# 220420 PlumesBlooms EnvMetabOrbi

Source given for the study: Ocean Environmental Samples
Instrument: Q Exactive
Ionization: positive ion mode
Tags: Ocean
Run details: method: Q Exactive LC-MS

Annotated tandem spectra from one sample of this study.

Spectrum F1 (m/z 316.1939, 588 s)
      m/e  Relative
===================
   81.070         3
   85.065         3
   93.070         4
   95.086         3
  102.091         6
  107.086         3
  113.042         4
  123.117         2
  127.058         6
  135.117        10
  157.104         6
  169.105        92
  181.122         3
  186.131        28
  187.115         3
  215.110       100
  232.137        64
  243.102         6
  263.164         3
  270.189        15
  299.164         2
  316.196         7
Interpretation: Likely formula C16H29NO3S ([M+H]+, ion C16H30NO3S+). (p = 0.94).
Peak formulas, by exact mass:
  316.196 C16H30NO3S+ precursor
  270.189 C15H28NOS+ (loss of CH2O2)
  232.137 C11H22NO2S+ (loss of C5H8O)
  215.110 C11H19O2S+ (loss of C5H11NO)
  186.131 C10H20NS+ (loss of C6H10O3)
  169.105 C10H17S+ (loss of C6H13NO3)
  157.104 C9H17S+ (loss of C7H13NO3)
  135.117 C10H15+ (loss of C6H15NO3S)
  127.058 C7H11S+ (loss of C9H19NO3)
  102.091 C5H12NO+

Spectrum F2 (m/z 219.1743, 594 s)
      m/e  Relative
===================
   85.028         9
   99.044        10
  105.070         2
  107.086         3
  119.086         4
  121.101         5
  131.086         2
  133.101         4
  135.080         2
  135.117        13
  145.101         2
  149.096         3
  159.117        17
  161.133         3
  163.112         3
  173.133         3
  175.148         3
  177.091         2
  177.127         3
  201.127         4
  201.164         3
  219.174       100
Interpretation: Composition C15H23O+; not identified further. (p = 1.00).
Peak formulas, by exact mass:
  219.174 C15H23O+ precursor
  201.164 C15H21+ (loss of H2O)
  177.127 C12H17O+ (loss of C3H6)
  175.148 C13H19+ (loss of C2H4O)
  173.133 C13H17+ (loss of C2H6O)
  163.112 C11H15O+ (loss of C4H8)
  161.133 C12H17+ (loss of C3H6O)
  159.117 C12H15+ (loss of C3H8O)
  149.096 C10H13O+ (loss of C5H10)
  135.117 C10H15+ (loss of C5H8O)
  135.080 C9H11O+ (loss of C6H12)
  131.086 C10H11+ (loss of C5H12O)
  121.101 C9H13+ (loss of C6H10O)
  119.086 C9H11+ (loss of C6H12O)
  107.086 C8H11+ (loss of C7H12O)
  105.070 C8H9+ (loss of C7H14O)

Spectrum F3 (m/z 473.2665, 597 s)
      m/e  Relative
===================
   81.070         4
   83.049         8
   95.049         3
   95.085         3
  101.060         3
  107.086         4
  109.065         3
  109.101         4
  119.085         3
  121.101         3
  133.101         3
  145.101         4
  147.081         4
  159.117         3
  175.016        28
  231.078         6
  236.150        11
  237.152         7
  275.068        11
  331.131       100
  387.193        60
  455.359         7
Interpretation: Not annotated.

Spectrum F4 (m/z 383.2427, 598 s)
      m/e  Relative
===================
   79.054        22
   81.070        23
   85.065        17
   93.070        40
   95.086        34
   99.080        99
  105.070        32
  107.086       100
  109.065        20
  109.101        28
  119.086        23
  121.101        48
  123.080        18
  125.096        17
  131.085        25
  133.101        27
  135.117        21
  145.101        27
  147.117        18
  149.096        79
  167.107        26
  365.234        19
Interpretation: Composition C21H35O6+; not identified further. (p = 0.99).
Peak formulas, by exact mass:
  167.107 C10H15O2+
  149.096 C10H13O+
  147.117 C11H15+
  135.117 C10H15+
  131.085 C10H11+
  125.096 C8H13O+
  123.080 C8H11O+
  121.101 C9H13+
  119.086 C9H11+
  109.101 C8H13+
  109.065 C7H9O+
  107.086 C8H11+
  105.070 C8H9+
  99.080 C6H11O+
  95.086 C7H11+
  93.070 C7H9+
  85.065 C5H9O+
  81.070 C6H9+
  79.054 C6H7+

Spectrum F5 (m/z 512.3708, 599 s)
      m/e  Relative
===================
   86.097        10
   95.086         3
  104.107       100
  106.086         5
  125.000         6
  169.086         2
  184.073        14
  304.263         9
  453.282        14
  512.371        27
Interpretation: Likely formula C25H54NO7P ([M+H]+, ion C25H55NO7P+). Likely class: Glycerophospholipids. (p = 0.94).
Peak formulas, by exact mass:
  512.371 C25H55NO7P+ precursor
  184.073 C5H15NO4P+
  125.000 C2H6O4P+
  106.086 C4H12NO2+
  104.107 C5H14NO+
  86.097 C5H12N+
Ranked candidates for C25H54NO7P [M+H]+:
  1-O-(2-methoxyhexadecyl)-glycerol-3-phosphocholine, CCCCCCCCCCCCCCC(COCC(O)COP(=O)([O-])OCC[N+](C)(C)C)OC (0.24)
  none of these (0.76)

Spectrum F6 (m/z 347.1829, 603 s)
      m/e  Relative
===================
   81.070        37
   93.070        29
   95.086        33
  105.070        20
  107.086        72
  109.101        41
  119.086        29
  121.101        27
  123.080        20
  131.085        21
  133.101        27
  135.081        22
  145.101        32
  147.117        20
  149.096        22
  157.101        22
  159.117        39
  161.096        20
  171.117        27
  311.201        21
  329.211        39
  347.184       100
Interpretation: Composition C18H28NaO5+; not identified further. This ion alone may not settle the call. (p = 0.95).
Peak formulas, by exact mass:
  347.184 C18H28NaO5+ precursor
  171.117 C13H15+ (loss of C5H13NaO5)
  161.096 C11H13O+ (loss of C7H15NaO4)
  159.117 C12H15+ (loss of C6H13NaO5)
  157.101 C12H13+ (loss of C6H15NaO5)
  149.096 C10H13O+ (loss of C8H15NaO4)
  147.117 C11H15+
  135.081 C9H11O+
  131.085 C10H11+
  123.080 C8H11O+
  121.101 C9H13+
  119.086 C9H11+
  109.101 C8H13+
  107.086 C8H11+
  105.070 C8H9+
  95.086 C7H11+
  93.070 C7H9+
  81.070 C6H9+

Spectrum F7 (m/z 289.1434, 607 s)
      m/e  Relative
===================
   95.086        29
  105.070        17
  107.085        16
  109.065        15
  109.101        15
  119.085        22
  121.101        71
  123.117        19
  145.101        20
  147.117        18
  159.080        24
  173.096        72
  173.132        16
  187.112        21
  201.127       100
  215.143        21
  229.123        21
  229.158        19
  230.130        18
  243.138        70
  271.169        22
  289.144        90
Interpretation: Composition C17H21O4+; not identified further. (p = 0.99).
Peak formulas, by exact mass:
  289.144 C17H21O4+ precursor
  243.138 C16H19O2+ (loss of CH2O2)
  230.130 C15H18O2+•
  229.123 C15H17O2+ (loss of C2H4O2)
  215.143 C15H19O+ (loss of C2H2O3)
  201.127 C14H17O+ (loss of C3H4O3)
  187.112 C13H15O+ (loss of C4H6O3)
  173.132 C13H17+ (loss of C4H4O4)
  173.096 C12H13O+ (loss of C5H8O3)
  159.080 C11H11O+ (loss of C6H10O3)
  147.117 C11H15+ (loss of C6H6O4)
  123.117 C9H15+ (loss of C8H6O4)
  121.101 C9H13+ (loss of C8H8O4)
  119.085 C9H11+ (loss of C8H10O4)
  109.101 C8H13+ (loss of C9H8O4)
  109.065 C7H9O+ (loss of C10H12O3)
  107.085 C8H11+ (loss of C9H10O4)
  105.070 C8H9+ (loss of C9H12O4)
  95.086 C7H11+ (loss of C10H10O4)

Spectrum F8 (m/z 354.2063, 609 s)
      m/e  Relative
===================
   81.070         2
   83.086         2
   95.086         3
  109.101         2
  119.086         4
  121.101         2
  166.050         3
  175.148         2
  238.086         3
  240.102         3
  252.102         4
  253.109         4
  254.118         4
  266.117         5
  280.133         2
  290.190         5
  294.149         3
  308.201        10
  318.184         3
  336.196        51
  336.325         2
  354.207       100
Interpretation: Composition C22H28NO3+; not identified further. (p = 1.00).
Peak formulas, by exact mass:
  354.207 C22H28NO3+ precursor
  336.196 C22H26NO2+ (loss of H2O)
  318.184 C22H24NO+ (loss of 2 H2O)
  308.201 C21H26NO+ (loss of CH2O2)
  294.149 C19H20NO2+ (loss of C3H8O)
  290.190 C21H24N+ (loss of CH2O2 + H2O)
  280.133 C18H18NO2+ (loss of C4H10O)
  266.117 C17H16NO2+ (loss of C5H12O)
  254.118 C16H16NO2+ (loss of C6H12O)
  252.102 C16H14NO2+ (loss of C6H14O)
  240.102 C15H14NO2+ (loss of C7H14O)
  238.086 C15H12NO2+ (loss of C7H16O)
  166.050 C8H8NO3+ (loss of C14H20)
  119.086 C9H11+
  109.101 C8H13+
  95.086 C7H11+
  81.070 C6H9+
